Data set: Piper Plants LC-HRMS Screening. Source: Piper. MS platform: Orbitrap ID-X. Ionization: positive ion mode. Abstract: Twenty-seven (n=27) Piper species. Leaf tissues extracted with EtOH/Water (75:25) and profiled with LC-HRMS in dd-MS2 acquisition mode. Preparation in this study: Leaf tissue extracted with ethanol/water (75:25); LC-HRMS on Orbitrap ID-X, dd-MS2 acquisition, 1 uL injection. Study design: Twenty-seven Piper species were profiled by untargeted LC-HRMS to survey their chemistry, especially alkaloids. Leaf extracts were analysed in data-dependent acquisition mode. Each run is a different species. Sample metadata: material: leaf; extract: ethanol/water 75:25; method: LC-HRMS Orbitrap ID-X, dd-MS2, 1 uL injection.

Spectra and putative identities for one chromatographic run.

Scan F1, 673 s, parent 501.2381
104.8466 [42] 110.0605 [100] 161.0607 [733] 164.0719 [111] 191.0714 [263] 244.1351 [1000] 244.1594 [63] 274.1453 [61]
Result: Unassigned.

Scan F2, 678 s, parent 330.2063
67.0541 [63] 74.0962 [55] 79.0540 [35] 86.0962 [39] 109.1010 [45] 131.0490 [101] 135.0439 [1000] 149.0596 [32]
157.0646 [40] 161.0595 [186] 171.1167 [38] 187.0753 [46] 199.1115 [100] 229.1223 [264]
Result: Composition C20H28NO3+; not identified further.
Annotated peaks: 229.1223: C15H17O2+; 199.1115: C14H15O+; 187.0753: C12H11O2+; 161.0595: C10H9O2+; 135.0439: C8H7O2+; 131.0490: C9H7O+; 109.1010: C8H13+; 74.0962: C4H12N+; 67.0541: C5H7+

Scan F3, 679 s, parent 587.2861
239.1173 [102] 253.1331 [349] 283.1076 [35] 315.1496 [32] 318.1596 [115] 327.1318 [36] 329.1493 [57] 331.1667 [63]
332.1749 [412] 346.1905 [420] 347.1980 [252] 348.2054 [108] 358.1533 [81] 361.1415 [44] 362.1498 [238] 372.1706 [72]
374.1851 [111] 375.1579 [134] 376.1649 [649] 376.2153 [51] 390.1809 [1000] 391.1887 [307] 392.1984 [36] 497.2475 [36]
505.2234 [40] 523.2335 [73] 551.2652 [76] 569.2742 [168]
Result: C33H39N4O6+; most likely C33H38N4O6 as [M+H]+. No structure assigned. Likely class: Tetrapyrroles and derivatives.
Annotated peaks: 569.2742: C33H37N4O5+ (loss of H2O); 551.2652: C33H35N4O4+ (loss of 2 H2O); 523.2335: C31H31N4O4+ (loss of C2H8O2); 505.2234: C31H29N4O3+ (loss of C2H10O3); 391.1887: C25H27O4+; 390.1809: C23H24N3O3+; 376.1649: C22H22N3O3+; 375.1579: C24H23O4+; 374.1851: C23H24N3O2+; 372.1706: C23H22N3O2+; 362.1498: C21H20N3O3+; 358.1533: C22H20N3O2+; 348.2054: C22H26N3O+; 347.1980: C22H25N3O+•; 346.1905: C22H24N3O+; 332.1749: C21H22N3O+; 329.1493: C18H21N2O4+; 318.1596: C20H20N3O+; 253.1331: C16H17N2O+; 239.1173: C15H15N2O+

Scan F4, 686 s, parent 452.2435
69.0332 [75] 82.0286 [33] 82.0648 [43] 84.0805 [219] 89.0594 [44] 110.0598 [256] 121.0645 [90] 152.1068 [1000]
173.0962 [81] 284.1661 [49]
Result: Tentative composition C27H34NO5+.
Annotated peaks: 173.0962: C12H13O+; 152.1068: C9H14NO+; 121.0645: C8H9O+; 110.0598: C6H8NO+; 84.0805: C5H10N+; 82.0648: C5H8N+; 69.0332: C4H5O+

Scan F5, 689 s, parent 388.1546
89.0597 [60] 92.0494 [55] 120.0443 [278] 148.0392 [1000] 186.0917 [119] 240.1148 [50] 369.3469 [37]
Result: The ion is best explained as C24H22NO4+.
Annotated peaks: 186.0917: C12H12NO+; 148.0392: C8H6NO2+; 120.0443: C7H6NO+; 92.0494: C6H6N+

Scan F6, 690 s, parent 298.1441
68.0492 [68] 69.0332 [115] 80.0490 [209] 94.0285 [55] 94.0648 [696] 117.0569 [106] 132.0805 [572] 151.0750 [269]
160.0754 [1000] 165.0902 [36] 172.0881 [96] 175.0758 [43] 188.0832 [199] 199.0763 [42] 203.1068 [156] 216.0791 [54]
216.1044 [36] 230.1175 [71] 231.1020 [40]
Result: Tentative composition C18H20NO3+.
Annotated peaks: 231.1020: C14H15O3+ (loss of C4H5N); 230.1175: C14H16NO2+ (loss of C4H4O); 203.1068: C13H15O2+ (loss of C5H5NO); 188.0832: C12H12O2+•; 175.0758: C11H11O2+; 160.0754: C10H10NO+; 151.0750: C9H11O2+; 132.0805: C9H10N+; 117.0569: C8H7N+•; 94.0648: C6H8N+; 94.0285: C5H4NO+; 80.0490: C5H6N+; 69.0332: C4H5O+; 68.0492: C4H6N+

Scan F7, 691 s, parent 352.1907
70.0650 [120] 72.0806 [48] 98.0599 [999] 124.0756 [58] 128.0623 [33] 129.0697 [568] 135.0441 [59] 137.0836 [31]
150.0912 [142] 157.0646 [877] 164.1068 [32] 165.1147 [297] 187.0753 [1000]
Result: Composition C22H26NO3+; not identified further. Likely class: Benzodioxoles.
Annotated peaks: 187.0753: C12H11O2+; 165.1147: C10H15NO+•; 157.0646: C11H9O+; 150.0912: C9H12NO+; 135.0441: C8H7O2+; 129.0697: C10H9+; 124.0756: C7H10NO+; 98.0599: C5H8NO+; 72.0806: C4H10N+; 70.0650: C4H8N+

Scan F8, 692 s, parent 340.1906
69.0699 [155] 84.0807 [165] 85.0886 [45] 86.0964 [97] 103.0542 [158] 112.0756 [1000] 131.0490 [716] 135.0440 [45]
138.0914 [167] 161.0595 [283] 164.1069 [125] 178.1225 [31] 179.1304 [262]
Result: Composition C21H26NO3+; not identified further. Likely class: Benzodioxoles.
Annotated peaks: 179.1304: C11H17NO+•; 164.1069: C10H14NO+; 161.0595: C10H9O2+; 138.0914: C8H12NO+; 135.0440: C8H7O2+; 131.0490: C9H7O+; 112.0756: C6H10NO+; 103.0542: C8H7+; 86.0964: C5H12N+; 84.0807: C5H10N+; 69.0699: C5H9+

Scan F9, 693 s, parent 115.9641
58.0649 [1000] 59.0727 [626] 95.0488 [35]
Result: Not annotated.

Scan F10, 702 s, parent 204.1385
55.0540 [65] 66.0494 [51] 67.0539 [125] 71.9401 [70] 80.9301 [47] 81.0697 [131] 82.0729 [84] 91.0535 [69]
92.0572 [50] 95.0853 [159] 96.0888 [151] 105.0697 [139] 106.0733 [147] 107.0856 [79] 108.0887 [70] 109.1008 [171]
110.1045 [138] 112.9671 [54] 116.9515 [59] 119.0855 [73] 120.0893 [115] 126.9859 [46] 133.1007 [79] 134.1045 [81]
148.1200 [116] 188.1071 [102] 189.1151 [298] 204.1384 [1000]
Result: Composition C13H18NO+; not identified further.
Annotated peaks: 204.1384: C13H18NO+ precursor; 189.1151: C12H15NO+•; 188.1071: C12H14NO+ (loss of CH4); 133.1007: C10H13+ (loss of C3H5NO); 119.0855: C9H11+ (loss of C4H7NO); 109.1008: C8H13+ (loss of C5H5NO); 107.0856: C8H11+ (loss of C5H7NO); 105.0697: C8H9+ (loss of C5H9NO); 95.0853: C7H11+; 91.0535: C7H7+; 81.0697: C6H9+; 67.0539: C5H7+; 55.0540: C4H7+

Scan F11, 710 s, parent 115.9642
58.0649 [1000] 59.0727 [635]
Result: No annotation.

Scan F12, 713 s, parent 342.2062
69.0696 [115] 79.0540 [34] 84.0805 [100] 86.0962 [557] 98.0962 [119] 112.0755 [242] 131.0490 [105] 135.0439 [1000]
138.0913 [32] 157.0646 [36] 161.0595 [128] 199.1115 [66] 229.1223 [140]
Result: Putatively Pipernonaline (C21H27NO3, [M+H]+): O=C(C=CCCCCC=Cc1ccc2c(c1)OCO2)N1CCCCC1.
Annotated peaks: 229.1223: C15H17O2+; 199.1115: C14H15O+; 161.0595: C10H9O2+; 157.0646: C11H9O+; 138.0913: C8H12NO+; 135.0439: C8H7O2+; 131.0490: C9H7O+; 112.0755: C6H10NO+; 98.0962: C6H12N+; 86.0962: C5H12N+; 84.0805: C5H10N+ tetrahydropyridinium (piperidine type); 79.0540: C6H7+; 69.0696: C5H9+

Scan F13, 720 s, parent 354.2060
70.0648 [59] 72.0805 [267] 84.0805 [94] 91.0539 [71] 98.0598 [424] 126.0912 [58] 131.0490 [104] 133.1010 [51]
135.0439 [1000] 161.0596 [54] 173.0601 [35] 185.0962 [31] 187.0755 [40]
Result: Composition C22H28NO3+; not identified further. Likely class: Benzodioxoles.
Annotated peaks: 161.0596: C10H9O2+; 135.0439: C8H7O2+; 133.1010: C10H13+; 131.0490: C9H7O+; 126.0912: C7H12NO+; 98.0598: C5H8NO+; 91.0539: C7H7+; 84.0805: C5H10N+; 72.0805: C4H10N+; 70.0648: C4H8N+

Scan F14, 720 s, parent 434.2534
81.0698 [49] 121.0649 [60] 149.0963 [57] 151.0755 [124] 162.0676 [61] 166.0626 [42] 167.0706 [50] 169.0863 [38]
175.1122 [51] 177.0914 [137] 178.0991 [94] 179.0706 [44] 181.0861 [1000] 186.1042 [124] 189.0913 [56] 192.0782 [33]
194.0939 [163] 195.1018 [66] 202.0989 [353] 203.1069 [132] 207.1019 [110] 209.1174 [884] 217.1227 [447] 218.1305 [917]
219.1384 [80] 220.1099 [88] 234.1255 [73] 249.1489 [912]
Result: Composition C24H36NO6+; not identified further.
Annotated peaks: 249.1489: C15H21O3+; 219.1384: C14H19O2+; 218.1305: C14H18O2+•; 217.1227: C14H17O2+; 209.1174: C12H17O3+; 207.1019: C12H15O3+; 203.1069: C13H15O2+; 202.0989: C13H14O2+•; 195.1018: C11H15O3+; 194.0939: C11H14O3+•; 189.0913: C12H13O2+; 186.1042: C13H14O+•; 181.0861: C10H13O3+; 179.0706: C10H11O3+; 177.0914: C11H13O2+; 175.1122: C12H15O+; 167.0706: C9H11O3+; 151.0755: C9H11O2+; 149.0963: C10H13O+; 121.0649: C8H9O+; 81.0698: C6H9+

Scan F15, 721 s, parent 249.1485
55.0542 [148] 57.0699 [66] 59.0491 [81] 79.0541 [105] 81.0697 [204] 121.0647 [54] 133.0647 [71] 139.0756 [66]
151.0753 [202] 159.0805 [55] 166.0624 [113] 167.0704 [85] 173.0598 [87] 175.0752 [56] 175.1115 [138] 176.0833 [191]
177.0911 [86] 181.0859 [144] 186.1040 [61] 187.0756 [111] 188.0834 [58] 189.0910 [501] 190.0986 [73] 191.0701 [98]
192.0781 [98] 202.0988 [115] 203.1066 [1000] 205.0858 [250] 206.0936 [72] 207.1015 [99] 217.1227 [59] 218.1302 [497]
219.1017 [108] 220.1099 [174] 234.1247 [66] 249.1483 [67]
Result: Composition C15H21O3+; not identified further. May be an in-source fragment of F14.
Annotated peaks: 249.1483: C15H21O3+ precursor; 220.1099: C13H16O3+•; 219.1017: C13H15O3+ (loss of C2H6); 218.1302: C14H18O2+•; 217.1227: C14H17O2+ (loss of CH4O); 207.1015: C12H15O3+ (loss of C3H6); 205.0858: C12H13O3+ (loss of C3H8); 203.1066: C13H15O2+ (loss of C2H6O); 202.0988: C13H14O2+•; 191.0701: C11H11O3+ (loss of C4H10); 189.0910: C12H13O2+ (loss of C3H8O); 187.0756: C12H11O2+ (loss of C3H10O); 181.0859: C10H13O3+ (loss of C5H8); 177.0911: C11H13O2+ (loss of C4H8O); 176.0833: C11H12O2+•; 175.1115: C12H15O+ (loss of C3H6O2); 175.0752: C11H11O2+ (loss of C4H10O); 167.0704: C9H11O3+ (loss of C6H10); 166.0624: C9H10O3+•; 159.0805: C11H11O+ (loss of C4H10O2); 151.0753: C9H11O2+ (loss of C6H10O); 139.0756: C8H11O2+; 133.0647: C9H9O+; 121.0647: C8H9O+; 81.0697: C6H9+; 79.0541: C6H7+; 59.0491: C3H7O+; 57.0699: C4H9+; 55.0542: C4H7+

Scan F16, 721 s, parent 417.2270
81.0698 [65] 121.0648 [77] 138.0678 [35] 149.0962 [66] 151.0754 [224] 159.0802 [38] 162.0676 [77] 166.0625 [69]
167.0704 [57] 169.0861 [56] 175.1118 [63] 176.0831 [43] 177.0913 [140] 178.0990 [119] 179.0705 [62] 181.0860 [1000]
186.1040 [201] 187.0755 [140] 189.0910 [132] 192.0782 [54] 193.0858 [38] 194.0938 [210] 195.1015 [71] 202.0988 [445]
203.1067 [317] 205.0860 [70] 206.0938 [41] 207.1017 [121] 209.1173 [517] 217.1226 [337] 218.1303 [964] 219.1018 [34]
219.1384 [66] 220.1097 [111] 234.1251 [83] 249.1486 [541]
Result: Composition C24H33O6+; not identified further.
Annotated peaks: 249.1486: C15H21O3+; 220.1097: C13H16O3+•; 219.1384: C14H19O2+; 218.1303: C14H18O2+•; 217.1226: C14H17O2+; 209.1173: C12H17O3+; 207.1017: C12H15O3+; 205.0860: C12H13O3+; 203.1067: C13H15O2+; 202.0988: C13H14O2+•; 195.1015: C11H15O3+; 194.0938: C11H14O3+•; 189.0910: C12H13O2+; 187.0755: C12H11O2+; 186.1040: C13H14O+•; 181.0860: C10H13O3+; 179.0705: C10H11O3+; 178.0990: C11H14O2+•; 177.0913: C11H13O2+; 175.1118: C12H15O+; 169.0861: C9H13O3+; 167.0704: C9H11O3+; 151.0754: C9H11O2+; 149.0962: C10H13O+; 121.0648: C8H9O+; 81.0698: C6H9+

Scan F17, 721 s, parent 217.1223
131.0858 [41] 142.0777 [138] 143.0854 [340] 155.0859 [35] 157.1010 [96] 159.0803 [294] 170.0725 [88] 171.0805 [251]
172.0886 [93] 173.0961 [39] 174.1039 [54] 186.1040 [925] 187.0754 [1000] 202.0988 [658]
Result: Composition C14H17O2+; not identified further. Co-elutes with F14, which gives this ion as a fragment: possibly formed in the source.
Annotated peaks: 202.0988: C13H14O2+•; 187.0754: C12H11O2+ (loss of C2H6); 186.1040: C13H14O+•; 171.0805: C12H11O+ (loss of C2H6O); 159.0803: C11H11O+ (loss of C3H6O); 157.1010: C12H13+ (loss of C2H4O2); 143.0854: C11H11+ (loss of C3H6O2); 142.0777: C11H10+•; 131.0858: C10H11+ (loss of C4H6O2)

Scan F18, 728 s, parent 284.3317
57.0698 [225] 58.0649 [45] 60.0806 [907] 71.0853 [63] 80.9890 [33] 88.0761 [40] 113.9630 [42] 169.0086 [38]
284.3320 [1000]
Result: C19H42N+; most likely C19H42N as [M]+. No structure assigned. Likely class: Organonitrogen compounds.
Possible structures for C19H42N [M]+ (probability): cetrimonium, CCCCCCCCCCCCCCCC[N+](C)(C)C 0.17; other 0.83
Annotated peaks: 284.3320: C19H42N+ precursor; 71.0853: C5H11+; 60.0806: C3H10N+; 58.0649: C3H8N+; 57.0698: C4H9+
